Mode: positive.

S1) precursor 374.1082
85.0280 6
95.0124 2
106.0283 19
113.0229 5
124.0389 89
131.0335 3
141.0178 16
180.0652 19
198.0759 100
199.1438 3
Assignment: The ion is C15H20NO10+. Class: Organooxygen compounds. (p = 1.00). Retention time: 1.9 min.
Fragment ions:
85.0280 C4H5O2+
106.0283 C6H4NO+
113.0229 C5H5O3+
124.0389 C6H6NO2+
141.0178 C6H5O4+
180.0652 C9H10NO3+ (C6H10O7 lost)
198.0759 C9H12NO4+ (C6H8O6 lost)

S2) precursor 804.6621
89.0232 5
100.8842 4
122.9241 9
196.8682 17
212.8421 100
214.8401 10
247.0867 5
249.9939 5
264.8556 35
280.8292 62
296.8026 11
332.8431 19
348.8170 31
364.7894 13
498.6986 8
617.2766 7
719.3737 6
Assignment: Not annotated. Retention time: 1.6 min.

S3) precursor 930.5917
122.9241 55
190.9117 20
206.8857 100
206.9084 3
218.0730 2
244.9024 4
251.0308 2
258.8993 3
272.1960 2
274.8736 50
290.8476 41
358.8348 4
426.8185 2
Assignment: Unknown. Retention time: 1.6 min.

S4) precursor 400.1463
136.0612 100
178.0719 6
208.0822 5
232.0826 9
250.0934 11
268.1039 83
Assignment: C15H22N5O8+; most likely C15H21N5O8 as [M+H]+. No structure assigned. (p = 0.99). Retention time: 1.9 min.
Fragment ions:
136.0612 C5H6N5+
178.0719 C7H8N5O+
208.0822 C8H10N5O2+ (C7H12O6 lost)
232.0826 C10H10N5O2+ (C5H12O6 lost)
250.0934 C10H12N5O3+ (C5H10O5 lost)
268.1039 C10H14N5O4+ (C5H8O4 lost)
Structure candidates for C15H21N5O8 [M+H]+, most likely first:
OCC1OC(Nc2ncnc3c2ncn3C2OC(CO)C(O)C2O)C(O)C1O: 0.08
Nc1ncnc2c1ncn2C1OC(COC2OC(CO)C(O)C2O)C(O)C1O: 0.04
other: 0.88

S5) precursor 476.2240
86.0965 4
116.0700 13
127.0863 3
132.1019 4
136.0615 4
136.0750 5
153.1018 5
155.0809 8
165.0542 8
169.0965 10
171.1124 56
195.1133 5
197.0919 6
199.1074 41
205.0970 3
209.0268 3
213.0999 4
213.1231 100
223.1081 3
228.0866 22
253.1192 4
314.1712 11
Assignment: C20H34N3O10+; most likely C20H33N3O10 as [M+H]+. No structure assigned. (p = 0.98). Retention time: 1.9 min.
Fragment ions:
116.0700 C5H10NO2+
136.0750 C8H10NO+
153.1018 C8H13N2O+
155.0809 C7H11N2O2+
165.0542 C9H9O3+
169.0965 C8H13N2O2+
171.1124 C8H15N2O2+
197.0919 C9H13N2O3+
199.1074 C9H15N2O3+
213.1231 C10H17N2O3+
228.0866 C10H14NO5+
314.1712 C16H26O6+•
Structure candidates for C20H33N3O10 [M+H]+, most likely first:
CC(OC1OC(CO)C(O)C(O)C1O)C(N)C(=O)N1CCCC1C(=O)N1CCCC1C(=O)O (in silico): 0.16
other: 0.84

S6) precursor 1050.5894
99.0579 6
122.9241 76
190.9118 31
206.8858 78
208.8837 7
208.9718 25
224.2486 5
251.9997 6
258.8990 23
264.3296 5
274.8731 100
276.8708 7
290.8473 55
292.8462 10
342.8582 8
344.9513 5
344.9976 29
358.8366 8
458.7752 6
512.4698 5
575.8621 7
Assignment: Not annotated. Retention time: 1.6 min.

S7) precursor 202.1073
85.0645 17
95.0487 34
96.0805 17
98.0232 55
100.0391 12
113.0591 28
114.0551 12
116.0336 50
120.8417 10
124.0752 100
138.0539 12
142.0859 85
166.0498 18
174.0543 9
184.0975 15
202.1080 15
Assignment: The ion is C9H16NO4+. (p = 1.00). Retention time: 2.1 min.
Fragment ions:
85.0645 C5H9O+ (C4H7NO3 lost)
95.0487 C6H7O+ (C3H9NO3 lost)
96.0805 C6H10N+ (C3H6O4 lost)
98.0232 C4H4NO2+ (C5H12O2 lost)
100.0391 C4H6NO2+ (C5H10O2 lost)
113.0591 C6H9O2+ (C3H7NO2 lost)
114.0551 C5H8NO2+ (C4H8O2 lost)
116.0336 C4H6NO3+ (C5H10O lost)
124.0752 C7H10NO+ (C2H6O3 lost)
138.0539 C7H8NO2+ (C2H8O2 lost)
142.0859 C7H12NO2+ (C2H4O2 lost)
202.1080 C9H16NO4+ (precursor)

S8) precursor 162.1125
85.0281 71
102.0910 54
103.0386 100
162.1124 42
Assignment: The ion is C7H16NO3+. (p = 1.00). Retention time: 1.7 min.
Fragment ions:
85.0281 C4H5O2+ (C3H11NO lost)
102.0910 C5H12NO+ (C2H4O2 lost)
103.0386 C4H7O3+ (C3H9N lost)
162.1124 C7H16NO3+ (precursor)

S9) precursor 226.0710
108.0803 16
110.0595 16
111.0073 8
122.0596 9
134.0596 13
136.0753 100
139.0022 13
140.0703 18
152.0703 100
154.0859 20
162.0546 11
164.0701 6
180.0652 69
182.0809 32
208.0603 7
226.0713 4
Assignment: C10H12NO5+; most likely C10H11NO5 as [M+H]+. No structure assigned. (p = 0.90). Retention time: 2.1 min.
Fragment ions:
108.0803 C7H10N+ (C3H2O5 lost)
110.0595 C6H8NO+ (C4H4O4 lost)
111.0073 C5H3O3+ (C5H9NO2 lost)
122.0596 C7H8NO+ (C3H4O4 lost)
134.0596 C8H8NO+ (C2H4O4 lost)
136.0753 C8H10NO+ (C2H2O4 lost)
140.0703 C7H10NO2+ (C3H2O3 lost)
152.0703 C8H10NO2+ (C2H2O3 lost)
154.0859 C8H12NO2+ (C2O3 lost)
162.0546 C9H8NO2+ (CH2O2 + H2O lost)
164.0701 C9H10NO2+ (CH2O3 lost)
180.0652 C9H10NO3+ (CH2O2 lost)
182.0809 C9H12NO3+ (CO2 lost)
208.0603 C10H10NO4+ (H2O lost)
226.0713 C10H12NO5+ (precursor)

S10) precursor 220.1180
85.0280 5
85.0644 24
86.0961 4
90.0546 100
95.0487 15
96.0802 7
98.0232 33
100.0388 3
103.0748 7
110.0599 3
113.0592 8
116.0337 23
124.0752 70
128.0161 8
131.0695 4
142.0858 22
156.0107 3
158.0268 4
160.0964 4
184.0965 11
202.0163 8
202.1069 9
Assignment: C9H17NO5, [M+H]+: pantothenic acid or an isomer (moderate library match). CC(C)(CO)C(O)C(=O)NCCC(=O)O. Compound class: Organooxygen compounds. Retention time: 1.9 min.
Fragment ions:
85.0644 C5H9O+ (C4H9NO4 lost)
90.0546 C3H8NO2+ (C6H10O3 lost)
95.0487 C6H7O+ (C3H11NO4 lost)
98.0232 C4H4NO2+ (C5H14O3 lost)
116.0337 C4H6NO3+ (C5H12O2 lost)
124.0752 C7H10NO+ (C2H8O4 lost)
142.0858 C7H12NO2+ (C2H6O3 lost)
184.0965 C9H14NO3+ (2 H2O lost)
202.1069 C9H16NO4+ (H2O lost)

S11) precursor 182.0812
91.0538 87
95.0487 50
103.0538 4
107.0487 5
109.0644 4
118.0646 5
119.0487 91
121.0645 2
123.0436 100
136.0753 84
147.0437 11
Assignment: Putatively Tyrosine (C9H11NO3, [M+H]+): NC(Cc1ccc(O)cc1)C(=O)O. (Carboxylic acids and derivatives). Retention time: 1.8 min.
Fragment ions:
91.0538 C7H7+ benzyl/tropylium
95.0487 C6H7O+ (C3H5NO2 lost)
103.0538 C8H7+ (CH5NO3 lost)
118.0646 C8H8N+ (CH2O2 + H2O lost)
119.0487 C8H7O+ (CH5NO2 lost)
123.0436 C7H7O2+ (C2H5NO lost)
136.0753 C8H10NO+ tyrosine immonium
147.0437 C9H7O2+ (H2O + NH3 lost)

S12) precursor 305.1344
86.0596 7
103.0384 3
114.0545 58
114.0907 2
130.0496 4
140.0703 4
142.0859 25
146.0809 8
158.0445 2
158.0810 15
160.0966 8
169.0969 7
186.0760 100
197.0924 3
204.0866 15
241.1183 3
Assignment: Deoxymugineic acid (DMA), C12H20N2O7, [M+H]+, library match (level 2). SMILES C1CC(C(=O)O)N1CCC(NCCC(O)C(=O)O)C(=O)O. (Organic acids and derivatives / Carboxylic acids and derivatives). Retention time: 1.7 min.
Fragment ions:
86.0596 C4H8NO+
103.0384 C4H7O3+
114.0545 C5H8NO2+ (C7H13NO5 lost)
130.0496 C5H8NO3+ (C7H13NO4 lost)
140.0703 C7H10NO2+ (C5H11NO5 lost)
142.0859 C7H12NO2+ (C5H9NO5 lost)
146.0809 C6H12NO3+ (C6H9NO4 lost)
158.0445 C6H8NO4+ (C6H13NO3 lost)
158.0810 C7H12NO3+ (C5H9NO4 lost)
160.0966 C7H14NO3+ (C5H7NO4 lost)
169.0969 C8H13N2O2+ (C4H8O5 lost)
186.0760 C8H12NO4+ (C4H9NO3 lost)
197.0924 C9H13N2O3+ (C3H8O4 lost)
204.0866 C8H14NO5+ (C4H7NO2 lost)
241.1183 C11H17N2O4+ (CH2O2 + H2O lost)

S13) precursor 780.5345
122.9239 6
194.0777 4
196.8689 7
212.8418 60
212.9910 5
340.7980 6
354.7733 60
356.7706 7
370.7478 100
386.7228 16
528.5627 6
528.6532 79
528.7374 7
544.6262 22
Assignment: Unknown. Retention time: 1.6 min.

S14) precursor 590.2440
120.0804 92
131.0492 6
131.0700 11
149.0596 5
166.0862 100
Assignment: The ion is C26H40NO14+. Class: Carboxylic acids and derivatives. (p = 0.99). Retention time: 2.0 min.
Fragment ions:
120.0804 C8H10N+
131.0492 C9H7O+
131.0700 C6H11O3+
149.0596 C9H9O2+
166.0862 C9H12NO2+

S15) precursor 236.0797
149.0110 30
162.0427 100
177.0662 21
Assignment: Unassigned. Retention time: 1.6 min.

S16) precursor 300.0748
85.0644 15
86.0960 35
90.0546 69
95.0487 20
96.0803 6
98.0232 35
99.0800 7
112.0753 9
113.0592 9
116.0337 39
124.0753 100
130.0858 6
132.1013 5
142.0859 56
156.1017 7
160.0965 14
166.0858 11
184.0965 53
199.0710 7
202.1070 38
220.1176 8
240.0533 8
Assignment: C9H18NO8S+; most likely C9H17NO8S as [M+H]+. No structure assigned. Class: Carboxylic acids and derivatives. (p = 0.99). Retention time: 1.9 min.
Fragment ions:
85.0644 C5H9O+
86.0960 C5H12N+
90.0546 C3H8NO2+
95.0487 C6H7O+
96.0803 C6H10N+
98.0232 C4H4NO2+
99.0800 C6H11O+
112.0753 C6H10NO+ (C3H8O7S lost)
113.0592 C6H9O2+ (C3H9NO6S lost)
116.0337 C4H6NO3+ (C5H12O5S lost)
124.0753 C7H10NO+ (C2H8O7S lost)
130.0858 C6H12NO2+ (C3H6O6S lost)
132.1013 C6H14NO2+ (C3H4O6S lost)
142.0859 C7H12NO2+ (C2H6O6S lost)
156.1017 C8H14NO2+ (CH4O6S lost)
160.0965 C7H14NO3+ (C2H4O5S lost)
202.1070 C9H16NO4+ (H2O4S lost)
220.1176 C9H18NO5+ (SO3 lost)
240.0533 C7H14NO6S+ (C2H4O2 lost)
Structure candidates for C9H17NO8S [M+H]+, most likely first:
CC(C)(COS(=O)(=O)O)C(O)C(=O)NCCC(=O)O (in silico): 0.14
CC(C)(CO)C(OS(=O)(=O)O)C(=O)NCCC(=O)O (in silico): 0.04
CC(C)(CO)C(O)C(=O)NCCC(=O)OS(=O)(=O)O: 0.03
other: 0.79

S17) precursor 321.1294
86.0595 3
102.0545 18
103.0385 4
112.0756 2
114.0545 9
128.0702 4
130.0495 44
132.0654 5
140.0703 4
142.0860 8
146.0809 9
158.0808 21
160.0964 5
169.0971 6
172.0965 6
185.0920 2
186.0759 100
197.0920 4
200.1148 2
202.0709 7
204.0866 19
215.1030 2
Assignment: C12H21N2O8+; most likely C12H20N2O8 as [M+H]+. No structure assigned. Class: Carboxylic acids and derivatives. (p = 0.98). Retention time: 1.7 min.
Fragment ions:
102.0545 C4H8NO2+
114.0545 C5H8NO2+
130.0495 C5H8NO3+ (C7H13NO5 lost)
132.0654 C5H10NO3+ (C7H11NO5 lost)
140.0703 C7H10NO2+ (C5H11NO6 lost)
142.0860 C7H12NO2+ (C5H9NO6 lost)
146.0809 C6H12NO3+ (C6H9NO5 lost)
158.0808 C7H12NO3+ (C5H9NO5 lost)
160.0964 C7H14NO3+ (C5H7NO5 lost)
169.0971 C8H13N2O2+ (C4H8O6 lost)
172.0965 C8H14NO3+ (C4H7NO5 lost)
186.0759 C8H12NO4+ (C4H9NO4 lost)
202.0709 C8H12NO5+ (C4H9NO3 lost)
204.0866 C8H14NO5+ (C4H7NO3 lost)
Structure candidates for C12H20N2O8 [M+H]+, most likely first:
3-epi-3-hydroxy-2'-deoxymugineic acid, O=C(O)C(O)CCNC(CCN1CC(O)C1C(=O)O)C(=O)O: 0.15
other: 0.85

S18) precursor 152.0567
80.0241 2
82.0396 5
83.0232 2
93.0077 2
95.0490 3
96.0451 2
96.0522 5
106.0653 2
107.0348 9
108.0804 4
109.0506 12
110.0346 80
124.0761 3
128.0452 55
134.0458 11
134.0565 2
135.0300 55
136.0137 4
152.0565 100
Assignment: [M+H]+ of guanine (C5H5N5O); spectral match. N=c1nc(O)c2nc[nH]c2[nH]1. Class: Organoheterocyclic compounds > Imidazopyrimidines. Retention time: 1.9 min.
Fragment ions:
109.0506 C4H5N4+ (HNCO lost)
110.0346 C4H4N3O+ (CH2N2 lost)
134.0458 C5H4N5+ (H2O lost)
135.0300 C5H3N4O+ (NH3 lost)
152.0565 C5H6N5O+ (precursor)

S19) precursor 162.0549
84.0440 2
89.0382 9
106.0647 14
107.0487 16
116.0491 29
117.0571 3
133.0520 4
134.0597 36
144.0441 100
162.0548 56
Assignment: C9H8NO2+; most likely C9H7NO2 as [M+H]+. No structure assigned. Class: Quinolines and derivatives. (p = 0.95). Retention time: 2.0 min.
Fragment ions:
89.0382 C7H5+ (C2H3NO2 lost)
106.0647 C7H8N+ (C2O2 lost)
107.0487 C7H7O+ (C2HNO lost)
116.0491 C8H6N+ (CH2O2 lost)
134.0597 C8H8NO+ (CO lost)
144.0441 C9H6NO+ (H2O lost)
162.0548 C9H8NO2+ (precursor)
Structure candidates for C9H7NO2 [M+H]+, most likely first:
Quinoline-4,8-diol, Oc1ccnc2c(O)cccc12: 0.06
quinoline-2,6-diol, Oc1ccc2nc(O)ccc2c1: 0.05
1,5-isoquinolinediol, O=c1[nH]ccc2c(O)cccc12: 0.04
4,6-Dihydroxyquinoline, O=c1cc[nH]c2ccc(O)cc12: 0.04
other: 0.81

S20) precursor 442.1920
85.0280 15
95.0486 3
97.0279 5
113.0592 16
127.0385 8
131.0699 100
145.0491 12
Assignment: C17H32NO12+; most likely C17H28O12 as [M+NH4]+. No structure assigned. (p = 0.99). Retention time: 2.0 min.
Fragment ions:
85.0280 C4H5O2+
97.0279 C5H5O2+
113.0592 C6H9O2+
127.0385 C6H7O3+
131.0699 C6H11O3+
145.0491 C6H9O4+

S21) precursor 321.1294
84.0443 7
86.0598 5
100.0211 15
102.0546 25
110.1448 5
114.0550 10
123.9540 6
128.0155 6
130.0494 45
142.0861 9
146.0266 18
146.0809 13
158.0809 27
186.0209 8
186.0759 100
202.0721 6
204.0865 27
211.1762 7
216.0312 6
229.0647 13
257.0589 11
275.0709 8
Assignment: C12H21N2O8+; most likely C12H20N2O8 as [M+H]+. No structure assigned. Class: Carboxylic acids and derivatives. (p = 0.94). Retention time: 2.1 min.
Fragment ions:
84.0443 C4H6NO+
86.0598 C4H8NO+
102.0546 C4H8NO2+
114.0550 C5H8NO2+
130.0494 C5H8NO3+ (C7H13NO5 lost)
142.0861 C7H12NO2+ (C5H9NO6 lost)
146.0809 C6H12NO3+ (C6H9NO5 lost)
158.0809 C7H12NO3+ (C5H9NO5 lost)
186.0759 C8H12NO4+ (C4H9NO4 lost)
204.0865 C8H14NO5+ (C4H7NO3 lost)
Structure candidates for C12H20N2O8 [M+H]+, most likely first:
3-epi-3-hydroxy-2'-deoxymugineic acid, O=C(O)C(O)CCNC(CCN1CC(O)C1C(=O)O)C(=O)O: 0.14
other: 0.86

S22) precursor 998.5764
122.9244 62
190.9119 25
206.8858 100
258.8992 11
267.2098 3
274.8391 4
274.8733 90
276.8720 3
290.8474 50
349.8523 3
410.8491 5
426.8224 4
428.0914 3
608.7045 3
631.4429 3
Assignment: Not annotated. Retention time: 1.6 min.

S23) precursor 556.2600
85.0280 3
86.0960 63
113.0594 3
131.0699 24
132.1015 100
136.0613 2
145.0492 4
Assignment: Tentative composition C23H42NO14+. (p = 0.81). Retention time: 1.9 min.
Fragment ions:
86.0960 C5H12N+
131.0699 C6H11O3+
132.1015 C6H14NO2+
145.0492 C6H9O4+

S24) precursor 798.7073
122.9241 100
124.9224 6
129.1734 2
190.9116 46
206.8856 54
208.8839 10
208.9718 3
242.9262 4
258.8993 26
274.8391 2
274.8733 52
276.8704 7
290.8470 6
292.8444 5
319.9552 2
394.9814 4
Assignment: Not annotated. Retention time: 1.6 min.

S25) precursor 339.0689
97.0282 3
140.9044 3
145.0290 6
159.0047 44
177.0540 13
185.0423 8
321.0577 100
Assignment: C13H16NaO9+; most likely C13H16O9 as [M+Na]+. No structure assigned. (p = 0.99). Retention time: 2.0 min.
Fragment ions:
159.0047 C7H4NaO3+ (C6H12O6 lost)
177.0540 C10H9O3+ (C3H7NaO6 lost)
185.0423 C6H10NaO5+ (C7H6O4 lost)
321.0577 C13H14NaO8+ (H2O lost)

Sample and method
Organism: Sorghum bicolor
Mass spectrometer: Orbitrap Fusion
Method: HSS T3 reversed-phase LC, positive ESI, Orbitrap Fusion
Strain: accession PI29
Material: root
Data set: Sorghum Root Metabolomics
Repository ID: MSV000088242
